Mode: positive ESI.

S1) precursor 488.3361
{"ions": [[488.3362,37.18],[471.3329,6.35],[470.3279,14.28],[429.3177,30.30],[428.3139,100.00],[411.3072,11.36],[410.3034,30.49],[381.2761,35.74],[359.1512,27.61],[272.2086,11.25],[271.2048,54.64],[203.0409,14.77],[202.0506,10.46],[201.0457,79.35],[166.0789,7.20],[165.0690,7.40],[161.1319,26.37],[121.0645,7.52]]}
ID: Likely formula C29H45NO5 ([M+H]+, ion C29H46NO5+). Class: Steroids and steroid derivatives. Retention time: 288 s.
Annotated peaks: 121.0645: C8H9O+; 161.1319: C12H17+; 165.0690: C13H9+; 271.2048: C19H27O+; 381.2761: C26H37O2+; 410.3034: C27H40NO2+ (loss of C2H6O3); 428.3139: C27H42NO3+ (loss of C2H4O2); 488.3362: C29H46NO5+ (precursor)

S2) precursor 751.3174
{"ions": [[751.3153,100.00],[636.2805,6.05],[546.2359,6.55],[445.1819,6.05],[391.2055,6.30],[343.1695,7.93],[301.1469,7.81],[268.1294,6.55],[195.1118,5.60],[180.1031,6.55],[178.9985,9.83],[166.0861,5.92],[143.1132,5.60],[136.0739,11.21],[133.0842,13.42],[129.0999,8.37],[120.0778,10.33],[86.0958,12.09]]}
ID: Formula only (level 4): C37H41F3N8O6, [M+H]+. Retention time: 290 s.
Annotated peaks: 86.0958: C5H12N+; 166.0861: C6H13FNO3+; 180.1031: C5H12F2N5+; 751.3153: C37H42F3N8O6+ (precursor)

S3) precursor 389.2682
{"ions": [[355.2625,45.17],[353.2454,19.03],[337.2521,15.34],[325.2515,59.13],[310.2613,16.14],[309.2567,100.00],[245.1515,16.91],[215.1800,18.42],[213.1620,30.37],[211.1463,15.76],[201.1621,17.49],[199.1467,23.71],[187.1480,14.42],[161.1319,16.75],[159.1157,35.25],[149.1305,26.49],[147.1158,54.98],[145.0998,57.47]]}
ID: Level 3: related to the [M+H]+ ion of 12-Ketolithocholic acid, CC(CCC(=O)O)C1CCC2C3CCC4CC(O)CCC4(C)C3CC(=O)C12C, with -H2 (-2.0157 Da). 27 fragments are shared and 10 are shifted. So [M+H]+ of C24H36O4. Suggests two fewer hydrogens (one more ring or double bond). The scaffold is a hypothesis. Retention time: 338 s.
Annotated peaks: 145.0998: C11H13+; 147.1158: C11H15+; 149.1305: C11H17+; 159.1157: C12H15+; 161.1319: C12H17+; 199.1467: C15H19+; 201.1621: C15H21+; 211.1463: C16H19+; 213.1620: C16H21+; 245.1515: C16H21O2+; 309.2567: C23H33+ (loss of CH4O4); 325.2515: C23H33O+ (loss of CH2O2 + H2O); 353.2454: C24H33O2+ (loss of 2 H2O)

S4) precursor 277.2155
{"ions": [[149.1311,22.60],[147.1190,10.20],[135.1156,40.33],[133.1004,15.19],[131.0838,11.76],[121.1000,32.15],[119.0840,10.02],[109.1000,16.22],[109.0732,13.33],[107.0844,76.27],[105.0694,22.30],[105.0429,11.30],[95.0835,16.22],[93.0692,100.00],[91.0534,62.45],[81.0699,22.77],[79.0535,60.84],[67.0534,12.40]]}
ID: The ion is C18H29O2+. Class: Fatty Acyls. Retention time: 364 s.
Annotated peaks: 67.0534: C5H7+; 79.0535: C6H7+; 81.0699: C6H9+; 91.0534: C7H7+; 93.0692: C7H9+; 105.0694: C8H9+; 107.0844: C8H11+; 109.1000: C8H13+; 119.0840: C9H11+; 121.1000: C9H13+; 131.0838: C10H11+; 133.1004: C10H13+; 135.1156: C10H15+; 149.1311: C11H17+

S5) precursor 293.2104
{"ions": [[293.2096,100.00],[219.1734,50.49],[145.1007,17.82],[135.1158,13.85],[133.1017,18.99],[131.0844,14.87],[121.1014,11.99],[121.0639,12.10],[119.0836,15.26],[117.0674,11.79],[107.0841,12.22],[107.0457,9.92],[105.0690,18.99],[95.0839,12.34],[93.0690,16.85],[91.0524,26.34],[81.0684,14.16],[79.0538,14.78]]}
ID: The ion is C18H29O3+. Retention time: 374 s.
Annotated peaks: 79.0538: C6H7+; 81.0684: C6H9+; 93.0690: C7H9+; 95.0839: C7H11+; 105.0690: C8H9+; 107.0841: C8H11+; 119.0836: C9H11+; 121.0639: C8H9O+; 131.0844: C10H11+; 135.1158: C10H15+; 145.1007: C11H13+; 219.1734: C15H23O+ (loss of C3H6O2); 293.2096: C18H29O3+ (precursor)

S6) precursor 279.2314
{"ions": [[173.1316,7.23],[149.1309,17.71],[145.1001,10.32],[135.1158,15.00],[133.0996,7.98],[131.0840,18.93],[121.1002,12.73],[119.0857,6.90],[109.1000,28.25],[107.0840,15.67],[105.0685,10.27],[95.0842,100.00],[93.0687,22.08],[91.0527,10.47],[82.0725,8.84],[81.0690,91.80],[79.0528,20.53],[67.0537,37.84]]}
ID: The ion is C18H31O2+. Class: Fatty Acyls. Retention time: 384 s.
Annotated peaks: 67.0537: C5H7+; 79.0528: C6H7+; 81.0690: C6H9+; 91.0527: C7H7+; 93.0687: C7H9+; 95.0842: C7H11+; 105.0685: C8H9+; 107.0840: C8H11+; 109.1000: C8H13+; 121.1002: C9H13+; 131.0840: C10H11+; 133.0996: C10H13+; 135.1158: C10H15+; 145.1001: C11H13+; 149.1309: C11H17+

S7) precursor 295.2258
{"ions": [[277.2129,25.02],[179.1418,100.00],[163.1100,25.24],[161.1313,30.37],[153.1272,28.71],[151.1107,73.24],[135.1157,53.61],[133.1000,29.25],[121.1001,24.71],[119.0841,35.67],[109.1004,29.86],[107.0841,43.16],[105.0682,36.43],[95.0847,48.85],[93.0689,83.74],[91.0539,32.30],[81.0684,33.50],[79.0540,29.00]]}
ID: Likely formula C18H30O3 ([M+H]+, ion C18H31O3+). Retention time: 392 s.
Annotated peaks: 79.0540: C6H7+; 81.0684: C6H9+; 91.0539: C7H7+; 93.0689: C7H9+; 95.0847: C7H11+; 105.0682: C8H9+; 107.0841: C8H11+; 109.1004: C8H13+; 119.0841: C9H11+; 121.1001: C9H13+; 133.1000: C10H13+; 135.1157: C10H15+; 151.1107: C10H15O+; 161.1313: C12H17+; 163.1100: C11H15O+; 179.1418: C12H19O+; 277.2129: C18H29O2+ (loss of H2O)

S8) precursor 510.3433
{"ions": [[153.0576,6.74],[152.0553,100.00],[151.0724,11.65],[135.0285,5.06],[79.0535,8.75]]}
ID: No annotation. Retention time: 446 s.

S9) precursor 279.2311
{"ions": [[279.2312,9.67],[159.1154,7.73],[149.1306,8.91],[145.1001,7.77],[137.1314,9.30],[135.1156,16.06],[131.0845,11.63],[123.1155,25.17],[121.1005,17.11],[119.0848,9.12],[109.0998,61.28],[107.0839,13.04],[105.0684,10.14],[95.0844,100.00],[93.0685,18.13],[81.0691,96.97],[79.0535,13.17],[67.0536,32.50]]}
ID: FA 18:3, C18H30O2, [M+H]+ (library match). Double-bond position and branching are not determined. Belongs to fatty acid. Retention time: 448 s.
Annotated peaks: 67.0536: C5H7+; 79.0535: C6H7+; 81.0691: C6H9+; 93.0685: C7H9+; 95.0844: C7H11+; 105.0684: C8H9+; 107.0839: C8H11+; 109.0998: C8H13+; 119.0848: C9H11+; 121.1005: C9H13+; 123.1155: C9H15+; 131.0845: C10H11+; 135.1156: C10H15+; 137.1314: C10H17+; 145.1001: C11H13+; 149.1306: C11H17+; 279.2312: C18H31O2+ (precursor)

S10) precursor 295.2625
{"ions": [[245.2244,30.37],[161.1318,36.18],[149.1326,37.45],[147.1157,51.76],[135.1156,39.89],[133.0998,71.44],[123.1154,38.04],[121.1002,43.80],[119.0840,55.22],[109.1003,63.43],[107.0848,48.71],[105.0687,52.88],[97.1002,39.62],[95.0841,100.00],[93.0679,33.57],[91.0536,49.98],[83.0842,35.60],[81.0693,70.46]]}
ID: Likely formula C19H34O2 ([M+H]+, ion C19H35O2+). Retention time: 452 s.
Annotated peaks: 81.0693: C6H9+; 83.0842: C6H11+; 91.0536: C7H7+; 95.0841: C7H11+; 97.1002: C7H13+; 105.0687: C8H9+; 107.0848: C8H11+; 109.1003: C8H13+; 119.0840: C9H11+; 121.1002: C9H13+; 123.1154: C9H15+; 133.0998: C10H13+; 135.1156: C10H15+; 147.1157: C11H15+; 161.1318: C12H17+; 245.2244: C18H29+ (loss of CH6O2)

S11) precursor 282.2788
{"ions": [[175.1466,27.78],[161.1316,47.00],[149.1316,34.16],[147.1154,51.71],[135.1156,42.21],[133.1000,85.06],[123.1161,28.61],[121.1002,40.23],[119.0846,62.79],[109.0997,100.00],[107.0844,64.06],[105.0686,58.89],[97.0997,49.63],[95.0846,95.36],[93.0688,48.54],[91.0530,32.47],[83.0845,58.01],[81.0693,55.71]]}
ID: The ion is C18H36NO+. Retention time: 469 s.
Annotated peaks: 81.0693: C6H9+; 83.0845: C6H11+; 91.0530: C7H7+; 93.0688: C7H9+; 95.0846: C7H11+; 97.0997: C7H13+; 105.0686: C8H9+; 107.0844: C8H11+; 109.0997: C8H13+; 119.0846: C9H11+; 121.1002: C9H13+; 123.1161: C9H15+; 133.1000: C10H13+; 135.1156: C10H15+; 147.1154: C11H15+; 149.1316: C11H17+

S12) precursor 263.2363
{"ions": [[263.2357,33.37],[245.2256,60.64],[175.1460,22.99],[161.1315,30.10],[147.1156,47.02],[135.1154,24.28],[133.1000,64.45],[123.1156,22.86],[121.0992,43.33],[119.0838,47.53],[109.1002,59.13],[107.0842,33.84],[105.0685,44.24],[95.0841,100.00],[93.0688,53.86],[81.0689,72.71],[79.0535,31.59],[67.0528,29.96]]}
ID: The ion is C18H31O+. Class: Fatty Acyls. Retention time: 470 s.
Annotated peaks: 67.0528: C5H7+; 79.0535: C6H7+; 81.0689: C6H9+; 93.0688: C7H9+; 95.0841: C7H11+; 105.0685: C8H9+; 107.0842: C8H11+; 109.1002: C8H13+; 119.0838: C9H11+; 121.0992: C9H13+; 123.1156: C9H15+; 133.1000: C10H13+; 135.1154: C10H15+; 147.1156: C11H15+; 161.1315: C12H17+; 175.1460: C13H19+ (loss of C5H12O); 245.2256: C18H29+ (loss of H2O); 263.2357: C18H31O+ (precursor)

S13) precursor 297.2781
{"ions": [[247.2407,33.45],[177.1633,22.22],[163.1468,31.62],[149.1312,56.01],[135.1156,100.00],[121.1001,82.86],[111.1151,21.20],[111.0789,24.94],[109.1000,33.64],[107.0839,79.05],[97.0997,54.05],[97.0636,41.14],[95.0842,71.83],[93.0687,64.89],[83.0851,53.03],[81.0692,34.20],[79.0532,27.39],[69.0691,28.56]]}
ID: The ion is C19H37O2+. Class: Fatty Acyls. Retention time: 473 s.
Annotated peaks: 69.0691: C5H9+; 79.0532: C6H7+; 81.0692: C6H9+; 83.0851: C6H11+; 93.0687: C7H9+; 95.0842: C7H11+; 97.0636: C6H9O+; 97.0997: C7H13+; 107.0839: C8H11+; 109.1000: C8H13+; 111.0789: C7H11O+; 111.1151: C8H15+; 121.1001: C9H13+; 135.1156: C10H15+; 149.1312: C11H17+; 163.1468: C12H19+; 247.2407: C18H31+ (loss of CH6O2)

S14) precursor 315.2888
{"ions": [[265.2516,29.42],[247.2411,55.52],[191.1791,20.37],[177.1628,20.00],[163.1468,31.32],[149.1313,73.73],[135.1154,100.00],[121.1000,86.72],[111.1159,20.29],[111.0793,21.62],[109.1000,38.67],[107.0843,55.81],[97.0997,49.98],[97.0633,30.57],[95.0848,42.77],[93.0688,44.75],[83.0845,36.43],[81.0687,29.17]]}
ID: Likely formula C19H38O3 ([M+H]+, ion C19H39O3+). Class: Fatty Acyls. Retention time: 475 s.
Annotated peaks: 81.0687: C6H9+; 83.0845: C6H11+; 93.0688: C7H9+; 95.0848: C7H11+; 97.0633: C6H9O+; 97.0997: C7H13+; 107.0843: C8H11+; 109.1000: C8H13+; 111.0793: C7H11O+; 111.1159: C8H15+; 121.1000: C9H13+; 135.1154: C10H15+; 149.1313: C11H17+; 163.1468: C12H19+; 247.2411: C18H31+ (loss of CH8O3); 265.2516: C18H33O+ (loss of CH6O2)

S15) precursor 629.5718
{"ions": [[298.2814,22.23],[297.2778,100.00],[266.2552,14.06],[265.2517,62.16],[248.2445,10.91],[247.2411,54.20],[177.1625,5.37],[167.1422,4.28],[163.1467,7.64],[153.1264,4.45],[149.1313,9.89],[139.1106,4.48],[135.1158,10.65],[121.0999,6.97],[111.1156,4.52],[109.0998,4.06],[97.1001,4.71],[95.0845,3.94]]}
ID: The ion is C38H77O6+. Class: Fatty Acyls. Retention time: 476 s.
Annotated peaks: 97.1001: C7H13+; 109.0998: C8H13+; 111.1156: C8H15+; 121.0999: C9H13+; 135.1158: C10H15+; 139.1106: C9H15O+; 149.1313: C11H17+; 153.1264: C10H17O+; 163.1467: C12H19+; 167.1422: C11H19O+; 177.1625: C13H21+; 247.2411: C18H31+; 265.2517: C18H33O+; 297.2778: C19H37O2+

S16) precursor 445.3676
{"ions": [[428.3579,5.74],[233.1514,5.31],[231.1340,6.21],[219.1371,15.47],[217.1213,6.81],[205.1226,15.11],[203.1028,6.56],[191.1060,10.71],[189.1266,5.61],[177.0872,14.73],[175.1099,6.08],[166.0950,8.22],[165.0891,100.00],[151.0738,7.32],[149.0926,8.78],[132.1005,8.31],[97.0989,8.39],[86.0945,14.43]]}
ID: Not annotated. Retention time: 484 s.

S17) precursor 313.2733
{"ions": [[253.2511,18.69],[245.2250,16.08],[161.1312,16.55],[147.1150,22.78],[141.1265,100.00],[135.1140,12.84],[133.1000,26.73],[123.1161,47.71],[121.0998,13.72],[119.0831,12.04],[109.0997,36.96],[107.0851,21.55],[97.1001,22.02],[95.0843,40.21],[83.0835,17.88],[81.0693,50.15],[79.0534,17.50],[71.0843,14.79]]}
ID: The ion is C19H37O3+. Class: Fatty Acyls. Retention time: 485 s.
Annotated peaks: 71.0843: C5H11+; 79.0534: C6H7+; 81.0693: C6H9+; 95.0843: C7H11+; 97.1001: C7H13+; 107.0851: C8H11+; 109.0997: C8H13+; 121.0998: C9H13+; 123.1161: C9H15+; 133.1000: C10H13+; 141.1265: C9H17O+; 147.1150: C11H15+; 161.1312: C12H17+; 245.2250: C18H29+ (loss of CH8O3); 253.2511: C17H33O+ (loss of C2H4O2)

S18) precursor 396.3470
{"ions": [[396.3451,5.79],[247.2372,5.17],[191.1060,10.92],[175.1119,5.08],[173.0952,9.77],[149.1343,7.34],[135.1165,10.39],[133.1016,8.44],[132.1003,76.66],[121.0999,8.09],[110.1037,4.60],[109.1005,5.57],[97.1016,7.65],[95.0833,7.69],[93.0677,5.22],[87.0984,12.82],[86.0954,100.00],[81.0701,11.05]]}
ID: Lipid FA 18:1 amide of leucine (C24H45NO3, [M+H]+); chains and positions are not fixed. Retention time: 495 s.
Annotated peaks: 81.0701: C6H9+; 86.0954: C5H12N+; 109.1005: C8H13+; 121.0999: C9H13+; 132.1003: C6H14NO2+; 135.1165: C10H15+; 173.0952: C12H13O+; 191.1060: C12H15O2+; 396.3451: C24H46NO3+ (precursor)

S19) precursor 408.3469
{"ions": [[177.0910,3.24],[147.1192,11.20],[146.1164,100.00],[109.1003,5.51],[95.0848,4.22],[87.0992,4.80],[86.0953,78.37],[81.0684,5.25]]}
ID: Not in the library, but it fragments like FA 18:2 amide of leucine offset by +14.0157 = +CH2. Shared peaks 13, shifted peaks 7. So [M+H]+ of C25H45NO3. Probably one more CH2 (methylated form or homolog); the site is not known. Retention time: 506 s.
Annotated peaks: 81.0684: C6H9+; 86.0953: C5H12N+; 95.0848: C7H11+; 109.1003: C8H13+; 146.1164: C7H16NO2+

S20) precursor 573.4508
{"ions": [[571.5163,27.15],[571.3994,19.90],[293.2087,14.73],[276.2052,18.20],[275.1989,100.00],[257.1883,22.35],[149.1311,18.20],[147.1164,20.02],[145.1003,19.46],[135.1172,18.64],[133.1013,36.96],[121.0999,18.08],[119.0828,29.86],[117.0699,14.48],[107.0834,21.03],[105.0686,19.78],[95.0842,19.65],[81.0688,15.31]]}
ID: The ion is C36H61O5+. Retention time: 514 s.
Annotated peaks: 81.0688: C6H9+; 95.0842: C7H11+; 105.0686: C8H9+; 121.0999: C9H13+; 145.1003: C11H13+; 147.1164: C11H15+; 149.1311: C11H17+; 257.1883: C18H25O+; 275.1989: C18H27O2+; 293.2087: C18H29O3+

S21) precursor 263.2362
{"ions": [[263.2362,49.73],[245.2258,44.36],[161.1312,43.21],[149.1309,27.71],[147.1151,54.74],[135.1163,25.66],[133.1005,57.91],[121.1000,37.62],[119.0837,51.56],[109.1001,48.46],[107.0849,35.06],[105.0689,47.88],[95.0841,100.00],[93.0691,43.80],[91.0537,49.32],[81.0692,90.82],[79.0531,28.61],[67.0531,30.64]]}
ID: The ion is C18H31O+. Class: Fatty Acyls. Retention time: 527 s.
Annotated peaks: 67.0531: C5H7+; 79.0531: C6H7+; 81.0692: C6H9+; 91.0537: C7H7+; 93.0691: C7H9+; 95.0841: C7H11+; 105.0689: C8H9+; 107.0849: C8H11+; 109.1001: C8H13+; 119.0837: C9H11+; 121.1000: C9H13+; 133.1005: C10H13+; 135.1163: C10H15+; 147.1151: C11H15+; 149.1309: C11H17+; 161.1312: C12H17+; 263.2362: C18H31O+ (precursor)

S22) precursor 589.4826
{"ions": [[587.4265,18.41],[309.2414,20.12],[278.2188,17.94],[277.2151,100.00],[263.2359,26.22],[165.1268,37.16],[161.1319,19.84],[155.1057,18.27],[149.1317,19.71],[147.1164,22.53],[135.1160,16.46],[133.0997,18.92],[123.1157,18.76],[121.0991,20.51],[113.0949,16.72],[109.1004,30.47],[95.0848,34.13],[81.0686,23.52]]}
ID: Formula C37H64O5 ([M+H]+), rings plus double bonds: 6. No structure assigned. Retention time: 562 s.
Annotated peaks: 81.0686: C6H9+; 95.0848: C7H11+; 109.1004: C8H13+; 113.0949: C7H13O+; 123.1157: C9H15+; 133.0997: C10H13+; 135.1160: C10H15+; 147.1164: C11H15+; 149.1317: C11H17+; 155.1057: C9H15O2+; 161.1319: C12H17+; 165.1268: C11H17O+; 263.2359: C18H31O+; 277.2151: C18H29O2+; 309.2414: C19H33O3+

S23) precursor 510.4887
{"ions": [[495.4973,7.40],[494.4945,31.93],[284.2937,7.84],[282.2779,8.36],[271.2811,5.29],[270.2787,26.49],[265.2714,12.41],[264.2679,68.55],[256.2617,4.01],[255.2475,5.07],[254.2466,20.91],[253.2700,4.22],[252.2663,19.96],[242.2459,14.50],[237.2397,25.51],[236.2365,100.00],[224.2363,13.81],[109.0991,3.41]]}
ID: [M+H]+ of Cer 32:1;O2, C32H63NO3 (rule-based lipid annotation). Only the total of carbons and double bonds is known. Retention time: 601 s.
Annotated peaks: 224.2363: C15H30N+; 236.2365: C16H30N+; 242.2459: C15H32NO+; 252.2663: C17H34N+; 254.2466: C16H32NO+; 256.2617: C16H34NO+; 282.2779: C18H36NO+; 284.2937: C18H38NO+

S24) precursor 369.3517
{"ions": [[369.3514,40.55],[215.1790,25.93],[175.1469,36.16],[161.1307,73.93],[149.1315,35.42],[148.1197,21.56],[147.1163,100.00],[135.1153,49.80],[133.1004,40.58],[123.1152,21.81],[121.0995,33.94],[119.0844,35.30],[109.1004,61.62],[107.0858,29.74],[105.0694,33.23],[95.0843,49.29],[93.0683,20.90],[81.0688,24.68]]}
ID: The ion is C27H45+. Class: Steroids and steroid derivatives. Possibly formed in the source. Retention time: 616 s.
Annotated peaks: 81.0688: C6H9+; 93.0683: C7H9+; 95.0843: C7H11+; 105.0694: C8H9+; 109.1004: C8H13+; 119.0844: C9H11+; 121.0995: C9H13+; 123.1152: C9H15+; 133.1004: C10H13+; 135.1153: C10H15+; 147.1163: C11H15+; 149.1315: C11H17+; 161.1307: C12H17+; 175.1469: C13H19+; 369.3514: C27H45+ (precursor)

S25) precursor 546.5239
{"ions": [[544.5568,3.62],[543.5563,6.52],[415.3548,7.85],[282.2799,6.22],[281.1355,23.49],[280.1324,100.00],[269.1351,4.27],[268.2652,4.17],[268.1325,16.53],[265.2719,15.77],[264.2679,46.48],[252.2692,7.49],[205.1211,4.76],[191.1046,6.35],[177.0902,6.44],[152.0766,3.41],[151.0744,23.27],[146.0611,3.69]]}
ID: Fragments are those of a ceramide. Mass fits Cer 18:1;O2/18:1, C36H69NO3, as [M+H-H2O]+. Double-bond positions are not determined. Retention time: 638 s.
Annotated peaks: 151.0744: C9H11O2+; 177.0902: C11H13O2+; 191.1046: C12H15O2+; 205.1211: C13H17O2+

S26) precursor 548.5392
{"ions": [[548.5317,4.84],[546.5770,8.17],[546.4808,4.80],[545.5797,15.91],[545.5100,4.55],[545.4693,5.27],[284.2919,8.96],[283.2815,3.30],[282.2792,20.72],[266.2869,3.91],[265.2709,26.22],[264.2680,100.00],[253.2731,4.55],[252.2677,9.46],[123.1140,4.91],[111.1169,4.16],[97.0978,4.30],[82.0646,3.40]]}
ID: Head-group and chain ions give ceramide: Cer 18:1;O2/18:0, C36H71NO3, [M+H-H2O]+. Retention time: 674 s.
Annotated peaks: 252.2677: C17H34N+; 284.2919: C18H38NO+; 548.5317: C36H70NO2+ (precursor)

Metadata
Organism or sample type: Homo sapiens
Mass spectrometer: maXis
Preparation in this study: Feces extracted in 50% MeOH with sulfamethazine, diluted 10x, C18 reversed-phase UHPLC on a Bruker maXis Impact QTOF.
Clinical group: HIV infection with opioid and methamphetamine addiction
Extract: 50% methanol
Treatment: no buffer
Material: feces
Method: C18 RP-UHPLC, Bruker maXis Impact
Data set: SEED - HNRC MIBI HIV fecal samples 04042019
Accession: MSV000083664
